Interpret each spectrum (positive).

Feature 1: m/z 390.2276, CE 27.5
# abundant [>25%]
390.2278 [precursor]; 105.0340 [C7H5O+]
# less abundant [5-25%]
197.0809 [C10H13O4+]; 179.0703 [C10H11O3+]; 137.0598 [C8H9O2+]; 292.1906 [C17H26NO3+ loss of C5H6O2]; 236.1646 [C14H22NO2+]
# low abundance [<5%]
136.1121 [C9H14N+]; 182.1178 [C10H16NO2+]; 69.0343 [C4H5O+]
Annotation: Composition C22H32NO5+; not identified further.

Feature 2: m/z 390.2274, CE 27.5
# abundant [>25%]
390.2272 [precursor]
# less abundant [5-25%]
137.0598 [C8H9O2+]; 236.1644 [C14H22NO2+]
# low abundance [<5%]
292.1906 [C17H26NO3+ loss of C5H6O2]; 182.1176 [C10H16NO2+]; 81.0706 [C6H9+]; 70.0659 [C4H8N+]; 316.1907 [C19H26NO3+ loss of C3H6O2]; 264.1956 [C16H26NO2+]; 69.0343 [C4H5O+]
Annotation: [M+H]+ of C22H31NO5; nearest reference CC1=CC(C2OC3CCCN4C(C5CC(C)C(=O)O5)CCC4C3C2C)OC1=O, or a close isomer.

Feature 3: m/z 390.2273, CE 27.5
# abundant [>25%]
390.2271 [precursor]
# less abundant [5-25%]
137.0597 [C8H9O2+]; 236.1644 [C14H22NO2+]; 292.1904 [C17H26NO3+ loss of C5H6O2]; 182.1176 [C10H16NO2+]
# low abundance [<5%]
70.0659 [C4H8N+]; 81.0705 [C6H9+]; 316.1905 [C19H26NO3+ loss of C3H6O2]; 264.1955 [C16H26NO2+]; 221.1171 [C13H17O3+]
Annotation: C22H31NO5, [M+H]+: O=C1OC(C2OC3CCCN4C(C5CC(C)C(=O)O5)CCC4C3C2C)C=C1C or an isomer (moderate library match).

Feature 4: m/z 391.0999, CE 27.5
# abundant [>25%]
391.0998 [precursor]; 177.0547 [C10H9O3+]; 145.0284 [C9H5O2+]; 215.0525 [C7H12NaO6+]
# less abundant [5-25%]
199.0366 [C10H8NaO3+]; 117.0339 [C8H5O+]; 197.0419 [C7H10NaO5+]; 373.0912
# low abundance [<5%]
107.0495; 149.0602 [C9H9O2+]
Annotation: Formula C17H20O9, ion [M+Na]+. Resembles 3-O-Feruloylquinic acid (COc1cc(C=CC(=O)OC2CC(O)(C(=O)O)CC(O)C2O)ccc1O) but not peak for peak; possibly an isomer. Could also be 4-Feruloylquinic acid (COc1cc(C=CC(=O)OC2C(O)CC(O)(C(=O)O)CC2O)ccc1O).

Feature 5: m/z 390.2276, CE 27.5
# abundant [>25%]
390.2275 [precursor]
# less abundant [5-25%]
136.1122 [C9H14N+]; 182.1177 [C10H16NO2+]; 372.2169 [C22H30NO4+ loss of H2O]; 154.1228 [C9H16NO+]; 81.0707 [C6H9+]; 137.0597 [C8H9O2+]
# low abundance [<5%]
262.1812 [C16H24NO2+]; 109.0651 [C7H9O+]; 236.1647 [C14H22NO2+]
Annotation: Composition C22H32NO5+; not identified further.

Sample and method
Species named by the depositors: Stemona japonica
Instrument: Q Exactive
Study: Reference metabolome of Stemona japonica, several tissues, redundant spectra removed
